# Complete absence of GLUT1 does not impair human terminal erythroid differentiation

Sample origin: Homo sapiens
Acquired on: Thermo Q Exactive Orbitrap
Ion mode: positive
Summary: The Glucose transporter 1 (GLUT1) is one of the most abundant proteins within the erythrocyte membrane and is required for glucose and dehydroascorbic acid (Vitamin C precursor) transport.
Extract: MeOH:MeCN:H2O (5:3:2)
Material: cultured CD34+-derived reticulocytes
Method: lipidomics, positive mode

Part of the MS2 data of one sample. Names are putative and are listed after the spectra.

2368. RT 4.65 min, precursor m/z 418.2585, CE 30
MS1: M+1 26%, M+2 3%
75.045 <2> | 117.055 <27> "C5H9O3+" | 117.091 <3> | 135.081 <45> "C9H11O+" | 161.096 <7> "C11H13O+" | 173.096 <14> "C12H13O+" | 191.106 <100> "C12H15O2+" | 209.117 <52> "C12H17O3+" | 251.164 <6> "C15H23O3+" | 418.259 <2> "C24H36NO5+ (precursor)"
2370. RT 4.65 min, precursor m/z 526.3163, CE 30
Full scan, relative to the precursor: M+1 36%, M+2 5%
75.045 <11> "C3H7O2+" | 91.055 <11> "C7H7+" | 92.104 <18> | 117.055 <25> "C5H9O3+" | 117.091 <10> "C6H13O2+" | 135.080 <100> "C9H11O+" | 209.117 <90> "C12H17O3+" | 225.127 <18> | 251.165 <41> "C15H23O3+" | 299.167 <16> "C19H23O3+"
2371. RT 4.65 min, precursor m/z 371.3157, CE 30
57.071 <33> "C4H9+" | 71.086 <20> "C5H11+" | 91.058 <19> | 92.105 <20> | 101.060 <38> "C5H9O2+" | 111.044 <37> "C6H7O2+" | 129.054 <100> "C6H9O3+" | 147.065 <60> "C6H11O4+" | 268.262 <17> | 285.009 <35>
2376. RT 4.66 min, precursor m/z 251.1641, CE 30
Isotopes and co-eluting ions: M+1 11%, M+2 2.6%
57.034 <7> "C3H5O+" | 59.050 <14> "C3H7O+" | 75.045 <30> "C3H7O2+" | 107.049 <7> "C7H7O+" | 117.055 <22> "C5H9O3+" | 117.091 <18> "C6H13O2+" | 135.080 <100> "C9H11O+" | 149.023 <73> | 177.127 <11> "C12H17O+ loss of C3H6O2" | 251.164 <16> "C15H23O3+ (precursor)"
2387. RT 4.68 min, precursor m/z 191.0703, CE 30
107.049 <5> "C7H7O+ loss of C4H4O2" | 135.080 <29> "C9H11O+ loss of C2O2" | 147.080 <2> | 149.023 <100> "C8H5O3+ loss of C3H6"
2389. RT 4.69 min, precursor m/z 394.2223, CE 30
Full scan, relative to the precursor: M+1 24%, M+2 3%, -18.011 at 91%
135.080 <36> "C9H11O+" | 209.117 <100> "C12H17O3+ from *C(C)(C)c1ccc(OCC(O)CO)cc1"
2390. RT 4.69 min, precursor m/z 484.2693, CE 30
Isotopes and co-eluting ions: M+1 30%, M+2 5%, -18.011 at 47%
91.055 <14> "C7H7+" | 135.080 <58> "C9H11O+" | 209.117 <100> "C12H17O3+" | 225.128 <2> | 299.165 <6> "C19H23O3+"
2396. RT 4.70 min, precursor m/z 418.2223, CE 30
107.049 <2> | 117.055 <28> "C5H9O3+" | 135.080 <46> "C9H11O+" | 161.096 <6> "C11H13O+" | 173.096 <13> "C12H13O+" | 191.107 <100> "C12H15O2+" | 209.117 <53> "C12H17O3+" | 251.165 <5> "C15H23O3+" | 376.210 <2>
2400. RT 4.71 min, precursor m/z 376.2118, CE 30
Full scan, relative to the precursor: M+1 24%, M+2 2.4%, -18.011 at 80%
107.050 <3> | 135.080 <58> "C9H11O+" | 161.096 <11> "C11H13O+" | 173.096 <6> "C12H13O+" | 191.107 <100> "C12H15O2+ from *C(C)(C)c1ccc(OCC2CO2)cc1" | 209.097 <2> | 209.117 <65> "C12H17O3+ from *C(C)(C)c1ccc(OCC(O)CO)cc1"
2403. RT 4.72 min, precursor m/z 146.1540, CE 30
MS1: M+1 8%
58.066 <20> "C3H8N+ loss of C5H12O" | 62.061 <3> "C2H8NO+ loss of C6H12" | 72.081 <3> "C4H10N+ loss of C4H10O" | 86.097 <45> "C5H12N+ loss of C3H8O" | 100.112 <31> "C6H14N+ loss of C2H6O" | 104.107 <42> "C5H14NO+ loss of C3H6" | 128.107 <3> | 128.143 <3> "C8H18N+ loss of H2O" | 129.151 <2> | 146.154 <100> "C8H20NO+ (precursor)"
2413. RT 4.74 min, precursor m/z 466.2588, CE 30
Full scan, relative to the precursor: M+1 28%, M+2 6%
91.055 <25> "C7H7+" | 92.103 <7> | 103.054 <3> | 135.080 <50> "C9H11O+" | 191.107 <100> "C12H15O2+" | 209.117 <35> "C12H17O3+" | 225.127 <7> "C16H17O+" | 234.194 <3> | 299.164 <7> "C19H23O3+" | 393.085 <5>
2418. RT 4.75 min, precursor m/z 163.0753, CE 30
61.029 <11> "C2H5O2+" | 92.103 <7> | 105.034 <100> "C7H5O+ loss of C3H6O" | 107.086 <12> "C8H11+ loss of C2O2" | 121.102 <9> | 144.027 <7> | 163.075 <37> "C10H11O2+ (precursor)"
2431. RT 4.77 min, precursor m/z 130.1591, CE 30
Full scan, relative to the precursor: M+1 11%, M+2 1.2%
74.097 <3> "C4H12N+ loss of C4H8" | 86.097 <1> | 88.113 <47> "C5H14N+ loss of C3H6" | 130.159 <100> "C8H20N+ (precursor)"
2433. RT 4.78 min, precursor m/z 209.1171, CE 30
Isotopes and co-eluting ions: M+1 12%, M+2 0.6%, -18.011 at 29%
107.049 <8> "C7H7O+" | 123.975 <3> | 135.080 <100> "C9H11O+ loss of C3H6O2" | 149.023 <31> | 167.964 <5> | 185.975 <5> | 209.117 <17> "C12H17O3+ (precursor)"
2436. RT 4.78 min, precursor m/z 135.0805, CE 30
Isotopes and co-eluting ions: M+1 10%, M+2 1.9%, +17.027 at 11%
74.932 <3> | 75.027 <2> | 75.045 <2> | 92.103 <2> | 93.037 <15> | 93.070 <2> | 95.050 <8> "C6H7O+ loss of C3H4" | 107.049 <73> "C7H7O+ loss of C2H4" | 107.086 <6> "C8H11+ loss of CO" | 135.080 <100> "C9H11O+ (precursor)"
2444. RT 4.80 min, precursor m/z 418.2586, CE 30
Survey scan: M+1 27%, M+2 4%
74.061 <14> | 117.055 <34> "C5H9O3+" | 135.080 <75> "C9H11O+" | 173.096 <15> "C12H13O+" | 191.107 <100> "C12H15O2+" | 209.117 <62> "C12H17O3+" | 251.165 <16> "C15H23O3+" | 274.954 <6> | 376.212 <15> "C21H30NO5+ loss of C3H6" | 418.257 <16> "C24H36NO5+ (precursor)"
2477. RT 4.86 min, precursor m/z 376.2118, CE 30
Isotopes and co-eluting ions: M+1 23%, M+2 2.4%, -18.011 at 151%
74.061 <17> | 120.900 <9> | 135.080 <92> "C9H11O+" | 161.097 <13> "C11H13O+" | 173.096 <16> "C12H13O+" | 191.107 <90> "C12H15O2+" | 209.117 <100> "C12H17O3+" | 232.920 <9> | 280.212 <8> | 376.213 <63> "C21H30NO5+ (precursor)"
2503. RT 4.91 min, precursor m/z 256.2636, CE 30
58.066 <33> "C3H8N+" | 60.006 <23> | 140.143 <29> "C9H18N+" | 256.265 <100> "C16H34NO+ (precursor)"
2510. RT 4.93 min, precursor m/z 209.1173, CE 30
107.049 <7> "C7H7O+" | 121.029 <4> "C7H5O2+ loss of C5H12O" | 135.080 <100> "C9H11O+ loss of C3H6O2" | 149.023 <96> | 155.951 <5> | 209.114 <21>
2521. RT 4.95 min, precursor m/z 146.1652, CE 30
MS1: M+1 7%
58.066 <12> "C3H8N+ loss of C4H12N2" | 72.081 <100> "C4H10N+ from *CCCCN" | 75.092 <9> "C3H11N2+ loss of C4H9N" | 86.097 <15> | 100.112 <10> | 104.107 <16> | 112.112 <27> | 128.107 <9> | 129.139 <19> "C7H17N2+ loss of NH3" | 146.165 <20> "C7H20N3+ (precursor)"
2522. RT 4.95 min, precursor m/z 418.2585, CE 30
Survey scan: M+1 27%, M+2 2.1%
92.102 <33> | 99.891 <29> | 117.055 <47> "C5H9O3+" | 135.081 <100> "C9H11O+" | 158.194 <32> | 191.107 <98> "C12H15O2+" | 191.203 <31> | 209.117 <78> "C12H17O3+" | 368.805 <39>
2533. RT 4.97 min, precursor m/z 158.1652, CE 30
58.066 <26> "C3H8N+" | 70.066 <63> "C4H8N+ loss of C4H12N2" | 72.081 <100> "C4H10N+ loss of C4H10N2" | 84.045 <43> | 84.081 <98> "C5H10N+ loss of C3H10N2" | 89.108 <99> "C4H13N2+ loss of C4H7N" | 92.101 <42> | 98.097 <33> "C6H12N+ loss of C2H8N2" | 116.972 <28> | 140.106 <27>
2543. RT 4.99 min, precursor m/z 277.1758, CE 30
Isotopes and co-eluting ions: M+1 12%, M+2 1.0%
100.076 <45> "C5H10NO+" | 102.106 <4> | 112.076 <14> "C6H10NO+" | 114.091 <5> "C6H12NO+" | 130.086 <53> "C6H12NO2+" | 174.112 <100> "C8H16NO3+" | 275.220 <4> | 277.176 <95> "C12H25N2O5+ (precursor)"

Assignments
2368 (418.2585): The ion is C24H36NO5+. Class: Benzene and substituted derivatives. Confidence 1.00.
2370 (526.3163): C31H44NO6+; most likely C31H40O6 as [M+NH4]+. No structure assigned. Class: Benzene and substituted derivatives. Confidence 0.93.
Structure candidates for C31H40O6 [M+NH4]+, most likely first: CC(C)OCC(O)COc1ccc(C(C)(C)c2ccc(OCC(O)COCc3ccccc3)cc2)cc1 (in silico): 0.21; something else: 0.79
2371 (371.3157): Formula C22H42O4, ion [M+H]+. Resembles Di(2-ethylhexyl) adipate (C(CCC(=O)OCC(CC)CCCC)CC(=O)OCC(CC)CCCC) but not peak for peak; possibly an isomer. (Fatty Acyls)
2376 (251.1641): The ion is C15H23O3+. Possibly formed in the source.
2387 (191.0703): The ion is C11H11O3+.
Structure candidates for C11H12O4 [M+H-H2O]+, most likely first: 2-propoxycarbonylbenzoic acid, CCCOC(=O)c1ccccc1C(=O)O: 0.22; something else: 0.78
2389 (394.2223): C21H28O6, seen as [M+NH4]+; assigned to Bisphenol A bis(2,3-dihydroxypropyl) ether, CC(C)(c1ccc(OCC(O)CO)cc1)c1ccc(OCC(O)CO)cc1. Class: Benzene and substituted derivatives.
Structure candidates for C21H28O6 [M+NH4]+, most likely first: Bisphenol A bis(2,3-dihydroxypropyl) ether, CC(C)(c1ccc(OCC(O)CO)cc1)c1ccc(OCC(O)CO)cc1: 0.93; something else: 0.07
2390 (484.2693): C28H38NO6+; most likely C28H34O6 as [M+NH4]+. No structure assigned. Confidence 0.99.
Structure candidates for C28H34O6 [M+NH4]+, most likely first: CC(C)(c1ccc(OCC(O)CO)cc1)c1ccc(OCC(O)COCc2ccccc2)cc1 (in silico): 0.22; something else: 0.78
2396 (418.2223): C23H32NO6+; most likely C23H28O6 as [M+NH4]+. No structure assigned. Class: Benzene and substituted derivatives.
Structure candidates for C23H28O6 [M+NH4]+, most likely first: CC(=O)OCC(O)COc1ccc(C(C)(C)c2ccc(OCC3CO3)cc2)cc1: 0.48; CC(=O)OC(CO)COc1ccc(C(C)(C)c2ccc(OCC3CO3)cc2)cc1 (in silico): 0.05; something else: 0.47
2400 (376.2118): [M+NH4]+ of Bisphenol A (2,3-dihydroxypropyl) glycidyl ether (C21H26O5); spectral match. CC(C)(c1ccc(OCC(O)CO)cc1)c1ccc(OCC2CO2)cc1
2403 (146.1540): C8H20NO+; most likely C8H19NO as [M+H]+. No structure assigned.
Structure candidates for C8H19NO [M+H]+, most likely first: N-ethyl-N-propylpropan-1-amine oxide, CCC[N+]([O-])(CC)CCC: 0.31; CCCC[N+](C)([O-])CCC (in silico): 0.06; something else: 0.63
2413 (466.2588): C28H36NO5+; most likely C28H32O5 as [M+NH4]+. No structure assigned. Class: Benzene and substituted derivatives. Confidence 0.93.
Structure candidates for C28H32O5 [M+NH4]+, most likely first: CC(C)(c1ccc(OCC(O)COCc2ccccc2)cc1)c1ccc(OCC2CO2)cc1 (in silico): 0.19; something else: 0.81
2418 (163.0753): The ion is C10H11O2+. Confidence 1.00.
Structure candidates for C10H10O2 [M+H]+, most likely first: Allyl benzoate, C=CCOC(=O)c1ccccc1: 0.08; Benzoylacetone, CC(=O)CC(=O)c1ccccc1: 0.08; 1-hexa-1,3,5-triynoxybutan-2-ol, C#CC#CC#COCC(O)CC: 0.08; 1-(7-methoxycyclohepta-1,3,4,6-tetraen-1-yl)ethanone, COC1=CC=C=CC=C1C(C)=O: 0.07; 3-methyl-2,4-benzodioxepine, CC1OC=c2ccccc2=CO1: 0.05; something else: 0.64
2431 (130.1591): The ion is C8H20N+. Class: Organonitrogen compounds. Confidence 1.00.
2433 (209.1171): The ion is C12H17O3+. Possibly formed in the source. Confidence 0.99.
2436 (135.0805): The ion is C9H11O+.
2444 (418.2586): The ion is C24H36NO5+. Class: Benzene and substituted derivatives. Confidence 1.00.
2477 (376.2118): The ion is C21H30NO5+.
2503 (256.2636): The ion is C16H34NO+. Confidence 0.91.
Structure candidates for C16H33NO [M+H]+, most likely first: 4-Dodecylmorpholine, CCCCCCCCCCCCN1CCOCC1: 0.08; N-(2-heptoxypropyl)cyclohexanamine, CCCCCCCOC(C)CNC1CCCCC1: 0.04; something else: 0.88
2510 (209.1173): The ion is C12H17O3+. Possibly formed in the source.
2521 (146.1652): C7H19N3, seen as [M+H]+. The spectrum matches spermidine, NCCCCNCCCN (MSI level 2).
2522 (418.2585): C24H36NO5+; most likely C24H32O5 as [M+NH4]+. No structure assigned. Class: Benzene and substituted derivatives. Confidence 0.95.
Structure candidates for C24H32O5 [M+NH4]+, most likely first: CCCOCC(O)COc1ccc(C(C)(C)c2ccc(OCC3CO3)cc2)cc1: 0.27; CC(C)OCC(O)COc1ccc(C(C)(C)c2ccc(OCC3CO3)cc2)cc1 (in silico): 0.16; something else: 0.57
2533 (158.1652): C8H20N3+; most likely C8H19N3 as [M+H]+. No structure assigned. Class: Organonitrogen compounds. Confidence 0.92.
Structure candidates for C8H19N3 [M+H]+, most likely first: NCC=CCNCCCCN (in silico): 0.15; CNCCCNCC=CCN (in silico): 0.03; something else: 0.82
2543 (277.1758): Best ion formula, uncertain: C12H25N2O5+.
